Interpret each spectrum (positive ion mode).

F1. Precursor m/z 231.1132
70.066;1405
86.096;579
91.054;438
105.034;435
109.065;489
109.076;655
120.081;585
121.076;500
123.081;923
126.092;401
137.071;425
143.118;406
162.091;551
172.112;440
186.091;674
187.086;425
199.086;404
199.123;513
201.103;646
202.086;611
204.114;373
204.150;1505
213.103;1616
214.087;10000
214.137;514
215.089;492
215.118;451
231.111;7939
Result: No confident match or formula. Retention 2.2 min.

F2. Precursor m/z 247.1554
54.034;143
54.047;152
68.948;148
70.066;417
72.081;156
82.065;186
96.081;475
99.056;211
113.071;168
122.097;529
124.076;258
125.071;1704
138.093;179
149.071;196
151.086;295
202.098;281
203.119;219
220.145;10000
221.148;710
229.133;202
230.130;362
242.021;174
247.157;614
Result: Formula only (level 4): ion C13H19N4O+; adduct uncertain. Retention 1.6 min.
Assigned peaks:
  247.157 = C13H19N4O+ (precursor)
  220.145 = C12H18N3O+
  125.071 = C6H9N2O+
  122.097 = C8H12N+
  96.081 = C6H10N+
  70.066 = C4H8N+

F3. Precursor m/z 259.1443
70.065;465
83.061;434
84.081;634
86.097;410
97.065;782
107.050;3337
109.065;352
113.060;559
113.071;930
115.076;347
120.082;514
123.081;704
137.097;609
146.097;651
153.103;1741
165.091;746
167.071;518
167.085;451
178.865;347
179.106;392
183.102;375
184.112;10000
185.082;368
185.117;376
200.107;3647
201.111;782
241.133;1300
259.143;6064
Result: No annotation. Retention 2.7 min.

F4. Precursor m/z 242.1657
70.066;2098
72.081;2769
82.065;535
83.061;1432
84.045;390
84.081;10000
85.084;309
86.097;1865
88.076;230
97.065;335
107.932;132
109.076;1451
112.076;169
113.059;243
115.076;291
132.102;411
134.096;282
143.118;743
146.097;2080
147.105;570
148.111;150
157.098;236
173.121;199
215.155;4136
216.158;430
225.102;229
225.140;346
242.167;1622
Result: Ion formula probably C15H20N3+. Estimated probability 0.55. Retention 2.5 min.
Assigned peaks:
  242.167 = C15H20N3+ (precursor)
  215.155 = C14H19N2+
  146.097 = C10H12N+
  109.076 = C6H9N2+
  86.097 = C5H12N+
  84.081 = C5H10N+
  83.061 = C4H7N2+
  82.065 = C5H8N+
  72.081 = C4H10N+
  70.066 = C4H8N+

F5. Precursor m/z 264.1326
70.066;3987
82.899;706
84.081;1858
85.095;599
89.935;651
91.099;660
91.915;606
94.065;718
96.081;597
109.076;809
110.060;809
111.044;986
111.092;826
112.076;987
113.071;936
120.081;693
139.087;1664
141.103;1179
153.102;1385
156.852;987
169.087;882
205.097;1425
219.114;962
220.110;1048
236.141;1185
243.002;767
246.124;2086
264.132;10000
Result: Ion formula C11H19N3NaO3+; adduct and structure open. Likely class: Carboxylic acids and derivatives. This ion alone may not settle the call. Estimated probability 0.93. Retention 1.5 min.
Assigned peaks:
  264.132 = C11H19N3NaO3+ (precursor)
  205.097 = C11H13N2O2+
  169.087 = C9H13O3+
  153.102 = C8H13N2O+
  141.103 = C7H13N2O+
  139.087 = C7H11N2O+
  120.081 = C8H10N+
  113.071 = C5H9N2O+
  112.076 = C6H10NO+
  111.092 = C6H11N2+
  111.044 = C6H7O2+
  110.060 = C6H8NO+
  109.076 = C6H9N2+
  96.081 = C6H10N+
  94.065 = C6H8N+
  84.081 = C5H10N+
  70.066 = C4H8N+

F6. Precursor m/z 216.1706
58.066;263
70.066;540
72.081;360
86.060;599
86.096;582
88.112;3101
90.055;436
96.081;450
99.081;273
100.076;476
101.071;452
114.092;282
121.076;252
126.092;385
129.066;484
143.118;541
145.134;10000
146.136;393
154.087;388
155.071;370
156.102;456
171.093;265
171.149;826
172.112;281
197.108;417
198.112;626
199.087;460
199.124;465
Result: Ion C10H22N3O2+, likely [M+H]+ of C10H21N3O2; structure open. Likely class: Carboxylic acids and derivatives. Estimated probability 0.97. Retention 1.2 min.
Assigned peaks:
  171.149 = C9H19N2O+
  156.102 = C8H14NO2+
  145.134 = C7H17N2O+
  143.118 = C7H15N2O+
  129.066 = C5H9N2O2+
  101.071 = C4H9N2O+
  100.076 = C5H10NO+
  96.081 = C6H10N+
  90.055 = C3H8NO2+
  88.112 = C5H14N+
  86.096 = C5H12N+
  86.060 = C4H8NO+
  70.066 = C4H8N+

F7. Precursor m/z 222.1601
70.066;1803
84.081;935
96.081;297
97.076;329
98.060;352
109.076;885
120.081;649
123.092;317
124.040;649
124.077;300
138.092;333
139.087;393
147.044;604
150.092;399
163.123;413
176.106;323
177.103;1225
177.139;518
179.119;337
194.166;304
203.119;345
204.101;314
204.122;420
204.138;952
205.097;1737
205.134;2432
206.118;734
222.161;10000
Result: Ion formula C12H20N3O+; adduct and structure open. Estimated probability 0.91. Retention 2.1 min.
Assigned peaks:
  222.161 = C12H20N3O+ (precursor)
  205.134 = C12H17N2O+
  194.166 = C11H20N3+
  179.119 = C10H15N2O+
  177.139 = C11H17N2+
  177.103 = C10H13N2O+
  163.123 = C10H15N2+
  150.092 = C9H12NO+
  139.087 = C7H11N2O+
  138.092 = C8H12NO+
  124.077 = C7H10NO+
  123.092 = C7H11N2+
  120.081 = C8H10N+
  109.076 = C6H9N2+
  98.060 = C5H8NO+
  97.076 = C5H9N2+
  96.081 = C6H10N+
  84.081 = C5H10N+
  70.066 = C4H8N+

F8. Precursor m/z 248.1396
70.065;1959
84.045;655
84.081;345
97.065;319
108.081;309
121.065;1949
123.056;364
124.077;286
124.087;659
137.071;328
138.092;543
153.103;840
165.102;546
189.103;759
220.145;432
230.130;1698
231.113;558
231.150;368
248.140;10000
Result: Ion C13H18N3O2+, likely [M+H]+ of C13H17N3O2; structure open. Estimated probability 0.72. Retention 1.8 min.
Assigned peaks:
  248.140 = C13H18N3O2+ (precursor)
  231.113 = C13H15N2O2+
  230.130 = C13H16N3O+
  220.145 = C12H18N3O+
  189.103 = C11H13N2O+
  165.102 = C9H13N2O+
  153.103 = C8H13N2O+
  138.092 = C8H12NO+
  137.071 = C7H9N2O+
  124.087 = C6H10N3+
  124.077 = C7H10NO+
  123.056 = C6H7N2O+
  121.065 = C8H9O+
  108.081 = C7H10N+
  97.065 = C6H9O+
  84.081 = C5H10N+
  84.045 = C4H6NO+
  70.065 = C4H8N+

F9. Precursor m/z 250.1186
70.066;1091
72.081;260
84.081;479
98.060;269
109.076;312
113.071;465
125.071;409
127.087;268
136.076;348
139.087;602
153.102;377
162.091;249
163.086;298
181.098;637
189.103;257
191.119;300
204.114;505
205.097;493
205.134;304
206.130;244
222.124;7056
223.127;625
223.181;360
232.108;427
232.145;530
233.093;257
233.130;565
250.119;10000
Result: Ion formula C12H16N3O3+; adduct and structure open. Estimated probability 0.99. Retention 1.4 min.
Assigned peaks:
  250.119 = C12H16N3O3+ (precursor)
  232.108 = C12H14N3O2+
  222.124 = C11H16N3O2+
  205.097 = C11H13N2O2+
  204.114 = C11H14N3O+
  191.119 = C11H15N2O+
  181.098 = C9H13N2O2+
  163.086 = C9H11N2O+
  153.102 = C8H13N2O+
  139.087 = C7H11N2O+
  136.076 = C8H10NO+
  125.071 = C6H9N2O+
  113.071 = C5H9N2O+
  109.076 = C6H9N2+
  84.081 = C5H10N+
  70.066 = C4H8N+

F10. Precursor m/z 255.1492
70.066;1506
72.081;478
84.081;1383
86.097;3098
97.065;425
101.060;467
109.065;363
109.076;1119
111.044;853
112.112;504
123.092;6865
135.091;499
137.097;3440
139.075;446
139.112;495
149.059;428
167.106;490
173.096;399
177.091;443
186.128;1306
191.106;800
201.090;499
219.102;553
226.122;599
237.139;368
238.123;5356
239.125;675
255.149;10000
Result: C16H19N2O+ fits the precursor and fragments; [M+H]+ of C16H18N2O. Structure not assigned. Retention 2.8 min.
Assigned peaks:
  255.149 = C16H19N2O+ (precursor)
  238.123 = C16H16NO+
  237.139 = C16H17N2+
  186.128 = C13H16N+
  139.112 = C9H15O+
  137.097 = C9H13O+
  135.091 = C8H11N2+
  123.092 = C7H11N2+
  112.112 = C7H14N+
  109.076 = C6H9N2+
  109.065 = C7H9O+
  97.065 = C6H9O+
  86.097 = C5H12N+
  84.081 = C5H10N+
  72.081 = C4H10N+
  70.066 = C4H8N+

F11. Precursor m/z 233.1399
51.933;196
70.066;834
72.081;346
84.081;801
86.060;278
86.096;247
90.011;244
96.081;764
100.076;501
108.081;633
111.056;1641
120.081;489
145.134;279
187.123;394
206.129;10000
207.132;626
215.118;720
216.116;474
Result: Ion formula C12H17N4O+; adduct and structure open. Estimated probability 0.96. Retention 1.0 min.
Assigned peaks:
  206.129 = C11H16N3O+
  120.081 = C8H10N+
  111.056 = C5H7N2O+
  108.081 = C7H10N+
  100.076 = C5H10NO+
  96.081 = C6H10N+
  84.081 = C5H10N+
  70.066 = C4H8N+

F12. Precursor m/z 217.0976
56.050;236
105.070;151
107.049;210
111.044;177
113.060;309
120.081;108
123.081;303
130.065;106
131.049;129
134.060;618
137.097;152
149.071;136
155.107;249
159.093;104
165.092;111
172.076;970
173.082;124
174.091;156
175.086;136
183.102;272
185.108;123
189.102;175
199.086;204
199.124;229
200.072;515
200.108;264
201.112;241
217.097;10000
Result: Ion formula C12H13N2O2+; adduct and structure open. Estimated probability 1.00. Retention 2.8 min.
Assigned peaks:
  217.097 = C12H13N2O2+ (precursor)
  200.072 = C12H10NO2+
  189.102 = C11H13N2O+
  175.086 = C10H11N2O+
  174.091 = C11H12NO+
  172.076 = C11H10NO+
  159.093 = C10H11N2+
  149.071 = C8H9N2O+
  134.060 = C8H8NO+
  131.049 = C9H7O+
  130.065 = C9H8N+
  123.081 = C8H11O+
  120.081 = C8H10N+
  113.060 = C6H9O2+
  111.044 = C6H7O2+
  107.049 = C7H7O+
  105.070 = C8H9+
  56.050 = C3H6N+

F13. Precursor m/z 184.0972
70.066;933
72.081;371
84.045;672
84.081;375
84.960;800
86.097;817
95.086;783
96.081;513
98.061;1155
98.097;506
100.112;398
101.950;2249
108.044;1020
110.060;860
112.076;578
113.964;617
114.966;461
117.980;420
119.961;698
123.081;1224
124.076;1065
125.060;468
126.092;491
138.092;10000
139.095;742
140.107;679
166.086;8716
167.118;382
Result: Ion formula C9H14NO3+; adduct and structure open. Estimated probability 1.00. Retention 1.8 min.
Assigned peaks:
  166.086 = C9H12NO2+
  140.107 = C8H14NO+
  138.092 = C8H12NO+
  126.092 = C7H12NO+
  125.060 = C7H9O2+
  124.076 = C7H10NO+
  123.081 = C8H11O+
  112.076 = C6H10NO+
  110.060 = C6H8NO+
  108.044 = C6H6NO+
  98.097 = C6H12N+
  98.061 = C5H8NO+
  96.081 = C6H10N+
  95.086 = C7H11+
  86.097 = C5H12N+
  84.045 = C4H6NO+
  70.066 = C4H8N+

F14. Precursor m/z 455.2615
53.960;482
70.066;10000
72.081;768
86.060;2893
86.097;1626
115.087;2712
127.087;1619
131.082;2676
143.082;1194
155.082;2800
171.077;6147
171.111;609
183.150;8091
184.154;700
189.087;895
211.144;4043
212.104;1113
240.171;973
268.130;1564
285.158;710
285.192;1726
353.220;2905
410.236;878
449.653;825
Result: Ion C20H35N6O6+, likely [M+H]+ of C20H34N6O6; structure open. Likely class: Polypeptides. Estimated probability 0.99. Retention 1.0 min.
Assigned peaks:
  353.220 = C17H29N4O4+
  285.192 = C13H25N4O3+
  268.130 = C12H18N3O4+
  240.171 = C12H22N3O2+
  212.104 = C9H14N3O3+
  211.144 = C11H19N2O2+
  189.087 = C7H13N2O4+
  183.150 = C10H19N2O+
  171.077 = C7H11N2O3+
  155.082 = C7H11N2O2+
  143.082 = C6H11N2O2+
  131.082 = C5H11N2O2+
  127.087 = C6H11N2O+
  115.087 = C5H11N2O+
  86.097 = C5H12N+
  86.060 = C4H8NO+
  72.081 = C4H10N+
  70.066 = C4H8N+

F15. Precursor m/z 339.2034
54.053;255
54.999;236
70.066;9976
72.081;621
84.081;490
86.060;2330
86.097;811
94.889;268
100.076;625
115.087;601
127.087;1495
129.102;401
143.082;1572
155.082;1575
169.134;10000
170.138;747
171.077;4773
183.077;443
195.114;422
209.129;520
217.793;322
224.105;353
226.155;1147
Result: Ion C16H27N4O4+, likely [M+H]+ of C16H26N4O4; structure open. Estimated probability 0.99. Retention 1.9 min.
Assigned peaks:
  226.155 = C11H20N3O2+
  209.129 = C11H17N2O2+
  195.114 = C10H15N2O2+
  183.077 = C8H11N2O3+
  171.077 = C7H11N2O3+
  169.134 = C9H17N2O+
  155.082 = C7H11N2O2+
  143.082 = C6H11N2O2+
  129.102 = C6H13N2O+
  127.087 = C6H11N2O+
  115.087 = C5H11N2O+
  100.076 = C5H10NO+
  86.097 = C5H12N+
  86.060 = C4H8NO+
  84.081 = C5H10N+
  72.081 = C4H10N+
  70.066 = C4H8N+

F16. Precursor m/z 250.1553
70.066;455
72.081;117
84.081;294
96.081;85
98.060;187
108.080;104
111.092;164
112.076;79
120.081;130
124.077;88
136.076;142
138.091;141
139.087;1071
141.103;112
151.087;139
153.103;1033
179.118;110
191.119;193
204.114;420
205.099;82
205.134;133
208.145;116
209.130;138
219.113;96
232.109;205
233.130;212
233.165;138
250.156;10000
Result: Ion C13H20N3O2+, likely [M+H]+ of C13H19N3O2; structure open. Estimated probability 0.85. Retention 2.5 min.
Assigned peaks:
  250.156 = C13H20N3O2+ (precursor)
  233.130 = C13H17N2O2+
  219.113 = C12H15N2O2+
  209.130 = C11H17N2O2+
  208.145 = C11H18N3O+
  205.134 = C12H17N2O+
  205.099 = C11H13N2O2+
  204.114 = C11H14N3O+
  191.119 = C11H15N2O+
  179.118 = C10H15N2O+
  153.103 = C8H13N2O+
  151.087 = C8H11N2O+
  141.103 = C7H13N2O+
  139.087 = C7H11N2O+
  138.091 = C8H12NO+
  136.076 = C8H10NO+
  120.081 = C8H10N+
  112.076 = C6H10NO+
  111.092 = C6H11N2+
  108.080 = C7H10N+
  98.060 = C5H8NO+
  96.081 = C6H10N+
  84.081 = C5H10N+
  72.081 = C4H10N+
  70.066 = C4H8N+

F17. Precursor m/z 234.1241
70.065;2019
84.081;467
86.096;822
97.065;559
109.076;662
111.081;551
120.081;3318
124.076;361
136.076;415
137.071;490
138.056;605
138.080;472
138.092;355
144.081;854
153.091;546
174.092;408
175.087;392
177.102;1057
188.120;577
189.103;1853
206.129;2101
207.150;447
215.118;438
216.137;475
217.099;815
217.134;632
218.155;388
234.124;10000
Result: Ion formula probably C12H16N3O2+. Estimated probability 0.82. Retention 2.6 min.
Assigned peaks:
  234.124 = C12H16N3O2+ (precursor)
  206.129 = C11H16N3O+
  189.103 = C11H13N2O+
  177.102 = C10H13N2O+
  175.087 = C10H11N2O+
  174.092 = C11H12NO+
  153.091 = C9H13O2+
  144.081 = C10H10N+
  138.092 = C8H12NO+
  138.080 = C7H10N2O+•
  138.056 = C7H8NO2+
  137.071 = C7H9N2O+
  136.076 = C8H10NO+
  124.076 = C7H10NO+
  120.081 = C8H10N+
  111.081 = C7H11O+
  109.076 = C6H9N2+
  97.065 = C6H9O+
  86.096 = C5H12N+
  84.081 = C5H10N+
  70.065 = C4H8N+

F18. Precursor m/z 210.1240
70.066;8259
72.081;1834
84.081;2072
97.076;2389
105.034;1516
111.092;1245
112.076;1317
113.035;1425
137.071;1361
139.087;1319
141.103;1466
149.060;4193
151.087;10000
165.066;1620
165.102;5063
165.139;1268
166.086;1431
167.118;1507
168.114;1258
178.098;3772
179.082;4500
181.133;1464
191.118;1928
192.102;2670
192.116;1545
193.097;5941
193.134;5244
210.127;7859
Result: Unassigned. Retention 0.8 min.

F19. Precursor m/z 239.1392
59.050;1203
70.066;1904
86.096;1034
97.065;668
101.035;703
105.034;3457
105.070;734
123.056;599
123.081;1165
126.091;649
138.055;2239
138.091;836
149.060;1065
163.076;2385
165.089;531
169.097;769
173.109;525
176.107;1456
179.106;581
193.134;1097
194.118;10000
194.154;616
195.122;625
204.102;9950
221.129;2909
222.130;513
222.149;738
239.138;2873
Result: Ion formula C12H19N2O3+; adduct and structure open. Estimated probability 0.99. Retention 3.0 min.
Assigned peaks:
  239.138 = C12H19N2O3+ (precursor)
  221.129 = C12H17N2O2+
  204.102 = C12H14NO2+
  194.118 = C11H16NO2+
  193.134 = C11H17N2O+
  179.106 = C11H15O2+
  176.107 = C11H14NO+
  173.109 = C11H13N2+
  169.097 = C8H13N2O2+
  163.076 = C10H11O2+
  149.060 = C9H9O2+
  138.091 = C8H12NO+
  138.055 = C7H8NO2+
  126.091 = C7H12NO+
  123.081 = C8H11O+
  123.056 = C6H7N2O+
  105.070 = C8H9+
  105.034 = C7H5O+
  101.035 = C3H5N2O2+
  97.065 = C6H9O+
  86.096 = C5H12N+
  70.066 = C4H8N+
  59.050 = C3H7O+

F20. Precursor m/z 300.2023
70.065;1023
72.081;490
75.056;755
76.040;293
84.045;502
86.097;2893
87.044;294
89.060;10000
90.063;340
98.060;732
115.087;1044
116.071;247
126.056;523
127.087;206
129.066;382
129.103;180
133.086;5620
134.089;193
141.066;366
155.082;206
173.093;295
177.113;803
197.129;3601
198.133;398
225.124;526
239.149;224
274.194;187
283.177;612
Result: Ion formula C12H30NO7+; adduct and structure open. Estimated probability 1.00. Retention 1.9 min.
Assigned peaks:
  283.177 = C12H27O7+
  133.086 = C6H13O3+
  89.060 = C4H9O2+

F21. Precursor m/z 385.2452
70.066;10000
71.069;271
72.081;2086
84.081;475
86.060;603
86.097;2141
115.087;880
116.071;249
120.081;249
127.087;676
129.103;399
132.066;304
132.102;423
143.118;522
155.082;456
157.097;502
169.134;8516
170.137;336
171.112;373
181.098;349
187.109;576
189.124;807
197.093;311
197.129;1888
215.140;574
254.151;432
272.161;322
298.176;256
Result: Ion C18H33N4O5+, likely [M+H]+ of C18H32N4O5; structure open. Likely class: Polypeptides. Estimated probability 0.98. Retention 2.4 min.
Assigned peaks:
  254.151 = C12H20N3O3+
  215.140 = C10H19N2O3+
  197.129 = C10H17N2O2+
  189.124 = C8H17N2O3+
  187.109 = C8H15N2O3+
  169.134 = C9H17N2O+
  157.097 = C7H13N2O2+
  155.082 = C7H11N2O2+
  143.118 = C7H15N2O+
  132.102 = C6H14NO2+
  127.087 = C6H11N2O+
  115.087 = C5H11N2O+
  86.097 = C5H12N+
  86.060 = C4H8NO+
  84.081 = C5H10N+
  72.081 = C4H10N+
  70.066 = C4H8N+

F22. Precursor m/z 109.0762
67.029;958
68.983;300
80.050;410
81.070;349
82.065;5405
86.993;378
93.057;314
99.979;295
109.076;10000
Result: Ion formula C6H9N2+; adduct and structure open. Estimated probability 1.00. Retention 0.6 min.
Assigned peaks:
  109.076 = C6H9N2+ (precursor)
  82.065 = C5H8N+
  80.050 = C5H6N+
  67.029 = C3H3N2+

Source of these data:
Species: Homo sapiens
Acquired on: Q Exactive
Material: tooth crown (enamel and dentin)
Method: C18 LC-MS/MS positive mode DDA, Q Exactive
Treatment: hydrogen peroxide bleaching
Data set: phase 3 300 human teeth samples
